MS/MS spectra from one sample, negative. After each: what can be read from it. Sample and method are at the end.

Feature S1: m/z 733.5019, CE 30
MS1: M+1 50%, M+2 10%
89.947 (3), 145.051 (4), 152.996 (8, C3H6O5P-), 156.848 (3), 255.233 (32, C16H31O2-), 267.233 (100, C17H31O2-), 268.236 (6), 284.779 (4), 391.226 (5, C19H36O6P-), 733.505 (36, C39H74O10P- precursor)
Best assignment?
Level 3: PG 16:0_17:1 | C39H75O10P | [M-H]-. Double-bond positions are not determined. It comes off at 605 s.

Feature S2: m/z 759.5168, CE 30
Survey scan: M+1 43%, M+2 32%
152.996 (8, C3H6O5P-), 173.047 (5), 176.787 (4), 196.143 (4), 267.233 (100, C17H31O2-), 268.239 (4), 281.248 (73, C18H33O2-), 491.274 (5), 759.522 (38, C41H76O10P- precursor)
Which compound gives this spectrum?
[M-H]- of PG 17:1_18:1, C41H77O10P (rule-based lipid annotation). Double-bond positions are not determined. It comes off at 608 s.

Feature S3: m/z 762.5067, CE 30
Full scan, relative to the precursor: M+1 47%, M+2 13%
140.012 (8, C2H7NO4P-), 196.038 (6, C5H11NO5P-), 203.180 (4), 257.227 (21, C19H29-), 281.249 (71, C18H33O2-), 282.252 (3), 301.217 (100, C20H29O2-), 302.221 (5), 478.294 (10, C23H45NO7P-), 762.507 (11, C43H73NO8P- precursor)
What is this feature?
phosphatidylethanolamine; PE 18:1_20:5; C43H74NO8P; [M-H]-. Double-bond positions are not determined. It comes off at 609 s.

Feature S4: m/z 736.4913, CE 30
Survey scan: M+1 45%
140.012 (9, C2H7NO4P-), 196.038 (7, C5H11NO5P-), 203.180 (4), 255.233 (69, C16H31O2-), 256.236 (3), 257.227 (22, C19H29-), 301.217 (100, C20H29O2-), 302.221 (8), 452.278 (12, C21H43NO7P-), 736.492 (9, C41H71NO8P- precursor)
What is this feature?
Level 3: PE 16:0_20:5 | C41H72NO8P | [M-H]-. It comes off at 609 s.

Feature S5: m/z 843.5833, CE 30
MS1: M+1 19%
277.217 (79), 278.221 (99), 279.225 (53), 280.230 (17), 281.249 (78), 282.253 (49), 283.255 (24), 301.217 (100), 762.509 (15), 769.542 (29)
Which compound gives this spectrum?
Not annotated. It comes off at 610 s.

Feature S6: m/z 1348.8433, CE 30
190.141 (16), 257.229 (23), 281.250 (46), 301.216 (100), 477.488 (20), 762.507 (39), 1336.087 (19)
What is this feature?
Not annotated. It comes off at 610 s.

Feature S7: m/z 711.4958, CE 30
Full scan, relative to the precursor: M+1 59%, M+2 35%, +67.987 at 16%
110.986 (4), 251.201 (6, C16H27O2-), 265.218 (6, C17H29O2-), 267.234 (4), 279.233 (100, C18H31O2-), 280.236 (7), 281.248 (48, C18H33O2-), 305.248 (14, C20H33O2-), 449.270 (4), 711.499 (4, C40H72O8P- precursor)
What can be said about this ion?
Ion C40H72O8P-, likely [M-H]- of C40H73O8P; structure open. Likely class: Glycerophospholipids. (p = 0.98). It comes off at 611 s.
Structure candidates for C40H73O8P [M-H]-, most likely first: CCCCCC=CCC=CCCCCCCCC(=O)OCC(COP(=O)(O)OC)OC(=O)CCCCCCCC=CCCCCCCCC (in silico): 10% | CCCCCC=CCC=CCCCCCCCCCC(=O)OC(COC(=O)CCCCCCCC=CCCCCCC)COP(=O)(O)OC: 4% | CCCCCC=CCC=CCCCCCCCC(=O)OC(COC(=O)CCCCCCCC=CCCCCCCC)COP(=O)(O)OCC: 3% | none of these: 83%

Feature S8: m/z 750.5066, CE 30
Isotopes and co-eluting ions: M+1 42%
140.012 (3), 196.038 (3), 267.233 (100, C17H31O2-), 268.237 (6), 303.233 (31, C20H31O2-), 500.280 (3), 750.500 (6, C42H73NO8P- precursor)
Annotation?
Fragments are those of a phosphatidylethanolamine. Mass fits PE 17:1_20:4, C42H74NO8P, as [M-H]-. It comes off at 615 s.

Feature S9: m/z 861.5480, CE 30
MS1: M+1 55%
152.997 (7, C3H6O5P-), 223.003 (8), 241.012 (23, C6H10O8P-), 281.248 (67, C18H33O2-), 350.203 (4), 356.205 (4), 417.241 (19, C21H38O6P-), 579.294 (16, C27H48O11P-), 861.547 (100, C45H82O13P- precursor)
Which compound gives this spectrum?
Lipid: PI 18:1_18:1 (C45H83O13P, [M-H]-). It comes off at 617 s.

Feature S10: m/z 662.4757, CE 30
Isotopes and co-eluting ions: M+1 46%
140.012 (3), 241.217 (100, C15H29O2-), 242.220 (6), 438.262 (3), 662.479 (7, C35H69NO8P- precursor)
Identity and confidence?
[M-H]- of PE 15:0_15:0, C35H70NO8P (rule-based lipid annotation). The spectrum gives chain length, not branching or attachment site. It comes off at 620 s.

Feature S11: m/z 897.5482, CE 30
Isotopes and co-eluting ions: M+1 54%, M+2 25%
152.996 (18, C3H6O5P-), 223.004 (6), 241.011 (38, C6H10O8P-), 257.229 (8), 297.280 (46, C19H37O2-), 301.215 (34), 315.048 (6, C9H16O10P-), 433.273 (18, C22H42O6P-), 595.328 (18), 897.548 (100, C48H82O13P- precursor)
Which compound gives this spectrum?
Fragments are those of a phosphatidylinositol. Mass fits PI 19:0_20:5, C48H83O13P, as [M-H]-. It comes off at 622 s.

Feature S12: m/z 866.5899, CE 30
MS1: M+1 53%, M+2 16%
168.043 (4), 224.069 (2), 281.248 (45, C18H33O2-), 282.252 (3), 303.233 (100, C20H31O2-), 304.236 (7), 506.325 (6, C25H49NO7P-), 792.554 (23, C45H79NO8P-), 793.558 (4)
Identity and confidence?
Head-group and chain ions give phosphatidylcholine: PC 18:1_20:4, C46H82NO8P, [M+CH3COO]-. Chain lengths come from the fragments; sn-positions and double-bond positions are open. It comes off at 626 s.

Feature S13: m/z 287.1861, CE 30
59.014 (100, C2H3O2-), 85.030 (3), 99.046 (6, C5H7O2-), 122.034 (4), 185.963 (5), 203.974 (10), 227.973 (15), 228.980 (5), 287.186 (4, C15H27O5- precursor)
Best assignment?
Ion formula C15H27O5-; adduct and structure open. This ion alone may not settle the call. (p = 0.91). It comes off at 627 s.

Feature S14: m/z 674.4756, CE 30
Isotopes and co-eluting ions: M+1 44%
140.012 (4, C2H7NO4P-), 196.038 (3), 227.201 (39, C14H27O2-), 228.205 (2), 267.233 (100, C17H31O2-), 268.236 (6), 424.245 (4), 674.477 (7, C36H69NO8P- precursor)
What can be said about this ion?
Level 3: PE 14:0_17:1 | C36H70NO8P | [M-H]-. Double-bond positions are not determined. It comes off at 632 s.

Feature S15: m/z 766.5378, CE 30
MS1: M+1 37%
168.044 (4, C4H11NO4P-), 277.217 (100, C18H29O2-), 277.256 (3), 278.222 (5), 281.248 (37, C18H33O2-), 282.253 (3), 291.235 (2), 303.233 (4), 506.326 (4, C25H49NO7P-), 766.542 (6, C43H77NO8P- precursor)
What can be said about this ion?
Ion C43H77NO8P-, likely [M-H]- of C43H78NO8P; structure open. Likely class: Glycerophospholipids. (p = 0.99). It comes off at 634 s.
Structure candidates for C43H78NO8P [M-H]-, most likely first: CCC=CCC=CCC=CCCCCCCCC(=O)OCC(COP(=O)(O)OCCN(C)C)OC(=O)CCCCCCCCCC=CCCCCCC: 18% | none of these: 82%

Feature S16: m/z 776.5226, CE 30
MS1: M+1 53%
257.229 (22), 267.234 (19), 301.218 (100, C20H29O2-), 302.224 (9), 403.264 (7, C28H35O2-), 474.301 (11), 488.463 (6), 492.304 (12), 776.520 (42, C44H75NO8P- precursor)
Annotation?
Ion C44H75NO8P-, likely [M-H]- of C44H76NO8P; structure open. Likely class: Glycerophospholipids. (p = 0.99). It comes off at 634 s.

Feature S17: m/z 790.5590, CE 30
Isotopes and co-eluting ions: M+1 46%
168.043 (4, C4H11NO4P-), 227.201 (14, C14H27O2-), 241.217 (77, C15H29O2-), 242.221 (4), 267.233 (100, C17H31O2-), 268.236 (6), 281.248 (36, C18H33O2-), 466.294 (5, C22H45NO7P-), 716.523 (42, C39H75NO8P-), 717.526 (6)
Annotation?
Lipid: PC 15:0_17:1 (C40H78NO8P, [M+CH3COO]-). Chain lengths come from the fragments; sn-positions and double-bond positions are open. It comes off at 637 s.

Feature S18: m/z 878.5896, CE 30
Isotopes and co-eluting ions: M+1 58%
168.043 (7, C4H11NO4P-), 224.069 (5, C7H15NO5P-), 257.227 (18, C19H29-), 295.264 (90, C19H35O2-), 296.267 (6), 301.217 (100, C20H29O2-), 302.221 (7), 520.342 (11, C26H51NO7P-), 804.554 (28, C46H79NO8P-), 805.560 (6)
What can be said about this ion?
phosphatidylcholine; PC 19:1_20:5; C47H82NO8P; [M+CH3COO]-. Chain lengths come from the fragments; sn-positions and double-bond positions are open. It comes off at 637 s.

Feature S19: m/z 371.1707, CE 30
59.014 (100, C2H3O2-), 73.029 (28, C3H5O2-), 87.009 (30, C3H3O3-), 149.189 (20)
Which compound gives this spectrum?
Ion formula C18H27O8-; adduct and structure open. (p = 0.94). It comes off at 637 s.

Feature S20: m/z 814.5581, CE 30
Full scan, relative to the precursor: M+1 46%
239.845 (6), 267.233 (41, C17H31O2-), 279.233 (100, C18H31O2-), 279.268 (7), 754.543 (24)
What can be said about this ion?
Fragments are those of a phosphatidylcholine. Mass fits PC 17:1_18:2, C43H80NO8P, as [M+HCOO]-. It comes off at 637 s.

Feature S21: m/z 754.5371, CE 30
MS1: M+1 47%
168.043 (4), 224.069 (3), 265.217 (8, C17H29O2-), 267.233 (36, C17H31O2-), 279.233 (100, C18H31O2-), 280.235 (5), 281.248 (4), 305.249 (2), 492.310 (4, C24H47NO7P-), 754.540 (7, C42H77NO8P- precursor)
Annotation?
Ion C42H77NO8P-, likely [M-H]- of C42H78NO8P; structure open. Likely class: Glycerophospholipids. (p = 1.00). It comes off at 639 s.

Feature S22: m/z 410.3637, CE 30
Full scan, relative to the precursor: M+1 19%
109.951 (7), 337.349 (28), 340.829 (7), 382.369 (100, C24H48NO2-), 410.363 (14, C25H48NO3- precursor)
Annotation?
Ion formula C25H48NO3-; adduct and structure open. Likely class: Fatty Acyls. (p = 0.95). It comes off at 639 s.

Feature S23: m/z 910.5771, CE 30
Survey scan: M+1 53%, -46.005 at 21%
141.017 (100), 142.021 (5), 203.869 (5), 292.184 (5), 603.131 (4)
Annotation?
No confident match or formula. It comes off at 640 s.

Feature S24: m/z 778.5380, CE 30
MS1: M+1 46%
168.044 (11, C4H11NO4P-), 224.070 (7, C7H15NO5P-), 257.227 (18, C19H29-), 259.242 (8, C19H31-), 267.233 (45, C17H31O2-), 269.248 (65, C17H33O2-), 301.217 (100, C20H29O2-), 303.232 (94, C20H31O2-), 494.326 (10, C24H49NO7P-), 778.542 (13, C44H77NO8P- precursor)
Annotation?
Ion formula C44H77NO8P-; adduct and structure open. Likely class: Glycerophospholipids. (p = 0.99). It comes off at 641 s.

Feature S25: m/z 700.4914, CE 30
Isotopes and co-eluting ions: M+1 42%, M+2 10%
140.012 (8, C2H7NO4P-), 239.202 (26, C15H27O2-), 241.217 (16, C15H29O2-), 253.217 (98, C16H29O2-), 254.220 (5), 267.233 (100, C17H31O2-), 268.236 (8), 279.233 (50, C18H31O2-), 281.248 (42, C18H33O2-), 700.492 (22, C38H71NO8P- precursor)
Best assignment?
[M-H]- of PE 16:1_17:1, C38H72NO8P (rule-based lipid annotation). It comes off at 646 s.

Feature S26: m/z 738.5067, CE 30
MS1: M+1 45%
140.012 (4, C2H7NO4P-), 196.038 (3), 277.217 (100, C18H29O2-), 278.221 (6), 279.232 (2), 281.249 (42, C18H33O2-), 282.252 (4), 305.248 (3), 478.294 (5, C23H45NO7P-), 738.509 (6, C41H73NO8P- precursor)
What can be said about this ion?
Level 3: PE 18:1_18:3 | C41H74NO8P | [M-H]-. Double-bond positions are not determined. It comes off at 646 s.

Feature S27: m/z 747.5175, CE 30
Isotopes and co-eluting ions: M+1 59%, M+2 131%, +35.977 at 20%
84.925 (7), 126.968 (7), 152.996 (16, C3H6O5P-), 255.233 (68, C16H31O2-), 267.234 (21), 269.251 (7), 281.248 (100, C18H33O2-), 281.285 (10, C19H37O-), 516.619 (7), 747.515 (39, C40H76O10P- precursor)
Annotation?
PG 16:0_18:1, C40H77O10P, [M-H]-; phosphatidylglycerol (or its isomer BMP) by its class-specific fragments. It comes off at 648 s.

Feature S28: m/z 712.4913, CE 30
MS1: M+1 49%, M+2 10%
140.012 (4, C2H7NO4P-), 196.038 (3), 255.233 (40, C16H31O2-), 263.201 (4), 277.217 (100, C18H29O2-), 278.220 (6), 452.277 (5, C21H43NO7P-), 712.496 (7, C39H71NO8P- precursor)
Identity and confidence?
Level 3: PE 16:0_18:3 | C39H72NO8P | [M-H]-. It comes off at 649 s.

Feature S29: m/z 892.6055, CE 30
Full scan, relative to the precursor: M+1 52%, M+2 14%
168.043 (4), 303.233 (21, C20H31O2-), 305.249 (100, C20H33O2-), 306.252 (6), 307.264 (12, C20H35O2-), 530.325 (4, C27H49NO7P-), 818.570 (19, C47H81NO8P-), 819.572 (3)
Identity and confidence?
phosphatidylcholine; PC 20:3_20:3; C48H84NO8P; [M+CH3COO]-. Chain lengths come from the fragments; sn-positions and double-bond positions are open. It comes off at 652 s.

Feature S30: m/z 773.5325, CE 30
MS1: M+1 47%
152.996 (5, C3H6O5P-), 281.249 (100, C18H33O2-), 282.252 (7), 417.245 (2), 491.274 (2), 509.286 (3), 773.535 (24, C42H78O10P- precursor)
Annotation?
PG 18:1_18:1, C42H79O10P, [M-H]-; phosphatidylglycerol (or its isomer BMP) by its class-specific fragments. Double-bond positions are not determined. It comes off at 652 s.

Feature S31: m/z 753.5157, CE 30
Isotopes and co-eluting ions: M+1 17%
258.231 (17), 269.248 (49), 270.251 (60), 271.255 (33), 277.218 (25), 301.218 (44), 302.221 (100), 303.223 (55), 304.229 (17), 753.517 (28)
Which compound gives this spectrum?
Not annotated. It comes off at 652 s.

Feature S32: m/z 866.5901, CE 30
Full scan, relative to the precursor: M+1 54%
168.043 (4), 259.243 (7, C19H31-), 281.248 (60, C18H33O2-), 282.251 (4), 289.217 (5, C19H29O2-), 303.233 (100, C20H31O2-), 304.236 (8), 506.324 (9, C25H49NO7P-), 792.555 (20, C45H79NO8P-), 793.559 (4)
Best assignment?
[M+CH3COO]- of PC 18:1_20:4, C46H82NO8P (rule-based lipid annotation). Double-bond positions are not determined. It comes off at 656 s.

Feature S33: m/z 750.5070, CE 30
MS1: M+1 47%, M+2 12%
140.012 (7, C2H7NO4P-), 196.038 (5, C5H11NO5P-), 203.180 (4), 257.227 (20, C19H29-), 269.248 (67, C17H33O2-), 270.252 (4), 301.217 (100, C20H29O2-), 302.221 (7), 466.294 (11, C22H45NO7P-), 750.508 (13, C42H73NO8P- precursor)
Which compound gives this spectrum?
Fragments are those of a phosphatidylethanolamine. Mass fits PE 17:0_20:5, C42H74NO8P, as [M-H]-. It comes off at 658 s.

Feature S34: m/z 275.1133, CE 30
57.035 (54, C3H5O-), 59.014 (100, C2H3O2-), 71.014 (46, C3H3O2-), 113.060 (43, C6H9O2-), 238.194 (37), 275.114 (50, C12H19O7- precursor)
Identity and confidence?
Ion formula C12H19O7-; adduct and structure open. (p = 0.91). It comes off at 659 s.

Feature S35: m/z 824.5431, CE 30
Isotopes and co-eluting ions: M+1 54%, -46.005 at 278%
145.164 (13), 283.264 (48, C18H35O2-), 303.233 (100, C20H31O2-), 824.546 (38, C45H79NO10P- precursor)
What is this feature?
Ion formula C45H79NO10P-; adduct and structure open. Likely class: Glycerophospholipids. (p = 0.90). It comes off at 663 s.

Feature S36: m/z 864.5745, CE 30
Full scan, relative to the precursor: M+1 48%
112.945 (7), 200.873 (6), 257.228 (26), 295.265 (52, C19H35O2-), 301.217 (100, C20H29O2-), 302.221 (7), 520.342 (15, C26H51NO7P-), 641.087 (6), 804.551 (29)
Which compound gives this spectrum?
PC 19:1_20:5, C47H82NO8P, [M+HCOO]-; phosphatidylcholine by its class-specific fragments. Double-bond positions are not determined. It comes off at 664 s.

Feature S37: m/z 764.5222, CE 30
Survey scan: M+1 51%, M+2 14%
140.012 (5, C2H7NO4P-), 196.038 (4, C5H11NO5P-), 259.243 (2), 281.249 (62, C18H33O2-), 282.252 (4), 303.233 (100, C20H31O2-), 304.236 (7), 478.294 (5, C23H45NO7P-), 764.524 (9, C43H75NO8P- precursor)
Identity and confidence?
Fragments are those of a phosphatidylethanolamine. Mass fits PE 18:1_20:4, C43H76NO8P, as [M-H]-. Chain lengths come from the fragments; sn-positions and double-bond positions are open. It comes off at 664 s.

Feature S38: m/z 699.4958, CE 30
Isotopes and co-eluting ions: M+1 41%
110.985 (6, CH4O4P-), 251.203 (13), 253.217 (31, C16H29O2-), 267.233 (95, C17H31O2-), 268.236 (54), 269.251 (5), 281.249 (100, C18H33O2-), 281.286 (7, C19H37O-), 282.252 (86), 312.292 (5)
Which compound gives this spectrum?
Ion C39H72O8P-, likely [M-H]- of C39H73O8P; structure open. Likely class: Glycerophospholipids. (p = 0.96). It comes off at 666 s.
Structure candidates for C39H73O8P [M-H]-, most likely first: CCCCCCCC=CCCCCCCCC(=O)OC(COC(=O)CCCCCCCC=CCCCCCCCC)COP(=O)(O)OC: 21% | CCCCCCCC=CCCCCCCCC(=O)OCC(COP(=O)(O)OC)OC(=O)CCCCCCCC=CCCCCCCCC: 21% | CCCCCCC=CCC=CCCCCCCCC(=O)OC(COC(=O)CCCCCCCCCCCCCCC)COP(=O)(O)OC: 5% | none of these: 53%

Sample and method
Organism or sample type: Caenorhabditis elegans
MS platform: Thermo Orbitrap ID-X Tribrid
Sample metadata: genotype: wild type; method: negative mode lipidomics, C18; material: whole worms (day 1 adults); medium: NGM plates with OP50, 51 mM NaCl; time: day 1 adult; chromatography: Reversed phase; Thermo Accucore Vanquish C18+ UHPLC (100 x 2.1mm, 1.5um)
Study: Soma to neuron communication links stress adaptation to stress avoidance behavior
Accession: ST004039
